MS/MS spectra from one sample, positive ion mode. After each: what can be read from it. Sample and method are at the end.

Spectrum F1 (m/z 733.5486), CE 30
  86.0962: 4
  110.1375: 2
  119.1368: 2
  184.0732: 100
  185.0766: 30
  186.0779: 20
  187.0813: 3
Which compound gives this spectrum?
Composition C39H78N2O8P+; not identified further. This ion alone may not settle the call. RT 9.3 min.
Peak assignments: 184.0732: C5H15NO4P+ | 86.0962: C5H12N+

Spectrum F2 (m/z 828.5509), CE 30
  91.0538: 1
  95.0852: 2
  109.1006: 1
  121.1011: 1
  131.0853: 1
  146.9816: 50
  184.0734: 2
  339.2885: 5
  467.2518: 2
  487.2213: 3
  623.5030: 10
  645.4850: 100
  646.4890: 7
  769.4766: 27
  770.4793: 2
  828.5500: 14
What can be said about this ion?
Composition C46H80NNaO8P+; not identified further. Class: Glycerophospholipids. RT 9.5 min.
Peak assignments: 828.5500: C46H80NNaO8P+ precursor | 769.4766: C43H71NaO8P+ | 623.5030: C41H67O4+ | 339.2885: C21H39O3+ | 146.9816: C2H5NaO4P+

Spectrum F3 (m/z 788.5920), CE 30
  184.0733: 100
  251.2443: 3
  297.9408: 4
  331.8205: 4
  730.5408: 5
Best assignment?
No annotation. RT 9.3 min.

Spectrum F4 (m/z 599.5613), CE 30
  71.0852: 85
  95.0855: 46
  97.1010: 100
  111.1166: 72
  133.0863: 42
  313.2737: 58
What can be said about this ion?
C37H75O5+; most likely C37H74O5 as [M+H]+. No structure assigned. RT 11.7 min.
Peak assignments: 313.2737: C19H37O3+ | 111.1166: C8H15+ | 97.1010: C7H13+ | 95.0855: C7H11+ | 71.0852: C5H11+

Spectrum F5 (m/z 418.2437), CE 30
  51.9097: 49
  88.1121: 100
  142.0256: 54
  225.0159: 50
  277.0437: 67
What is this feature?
Unassigned. RT 9.1 min.

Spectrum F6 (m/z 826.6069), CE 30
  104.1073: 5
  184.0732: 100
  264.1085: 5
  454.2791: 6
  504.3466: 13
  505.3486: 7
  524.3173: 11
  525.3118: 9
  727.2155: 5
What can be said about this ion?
Unassigned. RT 9.5 min.

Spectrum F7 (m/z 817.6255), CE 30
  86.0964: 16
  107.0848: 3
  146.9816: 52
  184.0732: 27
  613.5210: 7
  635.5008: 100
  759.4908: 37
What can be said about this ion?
Unassigned. RT 11.8 min.

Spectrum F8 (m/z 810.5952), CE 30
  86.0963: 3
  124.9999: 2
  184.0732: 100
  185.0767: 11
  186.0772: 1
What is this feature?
No confident match or formula. RT 11.7 min.

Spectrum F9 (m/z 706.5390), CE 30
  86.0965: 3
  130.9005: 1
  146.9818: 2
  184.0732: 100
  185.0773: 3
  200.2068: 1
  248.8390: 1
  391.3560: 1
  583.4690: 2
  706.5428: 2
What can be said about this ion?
Level 3: PC 30:0 | C38H76NO8P | [M+H]+. RT 10.0 min.
Peak assignments: 706.5428: C38H77NO8P+ precursor | 184.0732: C5H15NO4P+

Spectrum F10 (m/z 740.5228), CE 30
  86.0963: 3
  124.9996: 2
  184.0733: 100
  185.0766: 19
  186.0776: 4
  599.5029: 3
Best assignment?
C41H75NO8P+; most likely C41H74NO8P as [M+H]+. No structure assigned. Class: Glycerophospholipids. RT 10.7 min.
Peak assignments: 184.0733: C5H15NO4P+

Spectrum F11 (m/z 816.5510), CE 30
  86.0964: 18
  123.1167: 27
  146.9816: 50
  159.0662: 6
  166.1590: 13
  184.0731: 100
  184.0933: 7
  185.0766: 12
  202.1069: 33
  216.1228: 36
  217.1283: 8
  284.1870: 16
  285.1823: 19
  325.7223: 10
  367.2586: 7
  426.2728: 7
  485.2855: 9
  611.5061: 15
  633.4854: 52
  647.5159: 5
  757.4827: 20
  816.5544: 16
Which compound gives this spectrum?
Composition C45H80NNaO8P+; not identified further. Class: Glycerophospholipids. This ion alone may not settle the call. RT 9.2 min.
Peak assignments: 816.5544: C45H80NNaO8P+ precursor | 647.5159: C40H72O4P+ | 611.5061: C43H65NO+• | 426.2728: C21H42NNaO4P+ | 216.1228: C10H18NO4+ | 202.1069: C9H16NO4+ | 184.0933: C7H15NNaO3+ | 166.1590: C11H20N+ | 146.9816: C2H5NaO4P+ | 123.1167: C9H15+ | 86.0964: C5H12N+

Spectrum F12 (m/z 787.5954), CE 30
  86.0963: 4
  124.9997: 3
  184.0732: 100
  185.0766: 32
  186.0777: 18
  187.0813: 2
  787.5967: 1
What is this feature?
Composition C43H84N2O8P+; not identified further. This ion alone may not settle the call. RT 11.3 min.
Peak assignments: 787.5967: C43H84N2O8P+ precursor | 184.0732: C5H15NO4P+ | 86.0963: C5H12N+

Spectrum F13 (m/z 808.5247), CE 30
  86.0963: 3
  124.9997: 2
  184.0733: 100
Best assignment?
Composition C43H80KNO8P+; not identified further. Class: Glycerophospholipids. This ion alone may not settle the call. RT 10.6 min.

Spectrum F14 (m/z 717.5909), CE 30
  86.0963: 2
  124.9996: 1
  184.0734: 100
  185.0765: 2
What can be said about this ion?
[M+H]+ of SM 35:1;O2, C40H81N2O6P. RT 11.3 min.
Peak assignments: 184.0734: C5H15NO4P+

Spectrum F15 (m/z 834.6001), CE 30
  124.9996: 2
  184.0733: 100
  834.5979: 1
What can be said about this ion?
C48H85NO8P+; most likely C48H84NO8P as [M+H]+. No structure assigned. Class: Glycerophospholipids. RT 10.9 min.
Peak assignments: 834.5979: C48H85NO8P+ precursor | 184.0733: C5H15NO4P+

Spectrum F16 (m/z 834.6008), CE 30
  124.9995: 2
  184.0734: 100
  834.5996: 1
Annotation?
C48H85NO8P+; most likely C48H84NO8P as [M+H]+. No structure assigned. Class: Glycerophospholipids. RT 11.8 min.
Peak assignments: 834.5996: C48H85NO8P+ precursor | 184.0734: C5H15NO4P+

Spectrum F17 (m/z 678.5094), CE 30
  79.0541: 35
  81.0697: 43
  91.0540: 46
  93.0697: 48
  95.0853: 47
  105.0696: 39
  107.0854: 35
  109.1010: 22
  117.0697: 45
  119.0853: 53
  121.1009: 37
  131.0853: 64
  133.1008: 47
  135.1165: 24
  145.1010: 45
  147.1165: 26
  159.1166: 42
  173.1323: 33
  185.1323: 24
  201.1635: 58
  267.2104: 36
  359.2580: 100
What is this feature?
Lipid: DG 20:5_20:5 (C43H64O5, [M+NH4]+). RT 10.3 min.
Peak assignments: 359.2580: C23H35O3+ | 267.2104: C20H27+ | 201.1635: C15H21+ | 185.1323: C14H17+ | 173.1323: C13H17+ | 159.1166: C12H15+ | 147.1165: C11H15+ | 145.1010: C11H13+ | 135.1165: C10H15+ | 133.1008: C10H13+ | 131.0853: C10H11+ | 121.1009: C9H13+ | 119.0853: C9H11+ | 117.0697: C9H9+ | 109.1010: C8H13+ | 107.0854: C8H11+ | 105.0696: C8H9+ | 95.0853: C7H11+ | 93.0697: C7H9+ | 91.0540: C7H7+ | 81.0697: C6H9+ | 79.0541: C6H7+

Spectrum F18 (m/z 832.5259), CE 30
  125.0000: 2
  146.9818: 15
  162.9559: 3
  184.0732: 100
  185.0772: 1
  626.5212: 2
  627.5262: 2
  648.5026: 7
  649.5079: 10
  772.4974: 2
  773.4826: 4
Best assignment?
Tentative composition C45H80KNO8P+. RT 10.2 min.

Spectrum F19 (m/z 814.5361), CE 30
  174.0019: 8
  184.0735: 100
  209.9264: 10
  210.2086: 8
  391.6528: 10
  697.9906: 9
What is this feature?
Composition C45H78NNaO8P+; not identified further. Class: Glycerophospholipids. This ion alone may not settle the call. RT 9.9 min.

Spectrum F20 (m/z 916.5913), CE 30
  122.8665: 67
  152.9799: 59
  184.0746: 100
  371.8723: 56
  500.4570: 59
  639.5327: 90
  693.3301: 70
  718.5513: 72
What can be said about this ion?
Formula only (level 4): ion C48H87NO13P+; adduct uncertain. RT 10.0 min.
Peak assignments: 718.5513: C43H77NO5P+ | 184.0746: C12H10NO+

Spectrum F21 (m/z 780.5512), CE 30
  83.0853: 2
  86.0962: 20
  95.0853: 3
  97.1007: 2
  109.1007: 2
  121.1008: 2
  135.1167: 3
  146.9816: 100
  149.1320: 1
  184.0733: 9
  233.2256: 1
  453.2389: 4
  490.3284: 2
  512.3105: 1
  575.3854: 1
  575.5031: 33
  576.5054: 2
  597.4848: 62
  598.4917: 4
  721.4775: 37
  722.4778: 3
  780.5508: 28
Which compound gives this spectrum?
Composition C42H80NNaO8P+; not identified further. Class: Glycerophospholipids. RT 11.7 min.
Peak assignments: 780.5508: C42H80NNaO8P+ precursor | 721.4775: C39H71NaO8P+ | 575.5031: C37H67O4+ | 146.9816: C2H5NaO4P+ | 86.0962: C5H12N+

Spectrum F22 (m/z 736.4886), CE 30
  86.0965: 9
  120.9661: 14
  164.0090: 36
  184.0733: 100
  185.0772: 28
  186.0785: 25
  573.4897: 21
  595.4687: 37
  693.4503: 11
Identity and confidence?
Composition C39H72NNaO8P+; not identified further. Class: Glycerophospholipids. RT 10.8 min.
Peak assignments: 595.4687: C37H64NaO4+ | 164.0090: C2H8NNaO4P+ | 86.0965: C5H12N+

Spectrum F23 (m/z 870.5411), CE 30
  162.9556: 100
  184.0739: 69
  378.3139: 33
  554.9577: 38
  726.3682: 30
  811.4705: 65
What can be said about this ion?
[M+K]+ of PC 40:7, C48H82NO8P. This ion alone may not settle the call. RT 9.9 min.
Peak assignments: 378.3139: C27H40N+ | 162.9556: C2H5KO4P+

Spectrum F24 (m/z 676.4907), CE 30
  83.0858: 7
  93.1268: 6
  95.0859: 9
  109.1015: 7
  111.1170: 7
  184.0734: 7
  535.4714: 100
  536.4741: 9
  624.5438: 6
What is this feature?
Composition C36H71NO8P+; not identified further. Class: Glycerophospholipids. RT 9.8 min.
Peak assignments: 535.4714: C34H63O4+ | 184.0734: C5H15NO4P+ | 111.1170: C8H15+ | 109.1015: C8H13+ | 95.0859: C7H11+ | 83.0858: C6H11+

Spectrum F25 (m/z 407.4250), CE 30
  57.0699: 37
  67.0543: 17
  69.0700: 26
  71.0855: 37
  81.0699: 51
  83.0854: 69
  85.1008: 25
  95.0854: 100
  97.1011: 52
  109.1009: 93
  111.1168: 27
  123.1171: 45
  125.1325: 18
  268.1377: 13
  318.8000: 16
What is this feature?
Composition C28H55O+; not identified further. RT 9.4 min.
Structure candidates for C28H54O [M+H]+, most likely first: octacosa-19,22-dien-10-ol, CCCCCC=CCC=CCCCCCCCCC(O)CCCCCCCCC (0.09) | octacosa-19,22-dien-11-ol, CCCCCC=CCC=CCCCCCCCC(O)CCCCCCCCCC (0.05) | CCCCCCCCC=CCCCCCCCCCCCCCCCCC(C)=O (in silico) (0.03) | none of these (0.83)
Peak assignments: 125.1325: C9H17+ | 123.1171: C9H15+ | 111.1168: C8H15+ | 109.1009: C8H13+ | 97.1011: C7H13+ | 95.0854: C7H11+ | 85.1008: C6H13+ | 83.0854: C6H11+ | 81.0699: C6H9+ | 71.0855: C5H11+ | 69.0700: C5H9+ | 67.0543: C5H7+ | 57.0699: C4H9+

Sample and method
Organism or sample type: Caenorhabditis elegans
MS platform: Thermo Orbitrap ID-X Tribrid
Method: positive mode lipidomics, C18
Material: whole worms (day 1 adults)
Medium: NGM plates with OP50, 51 mM NaCl
Time: day 1 adult
Genotype: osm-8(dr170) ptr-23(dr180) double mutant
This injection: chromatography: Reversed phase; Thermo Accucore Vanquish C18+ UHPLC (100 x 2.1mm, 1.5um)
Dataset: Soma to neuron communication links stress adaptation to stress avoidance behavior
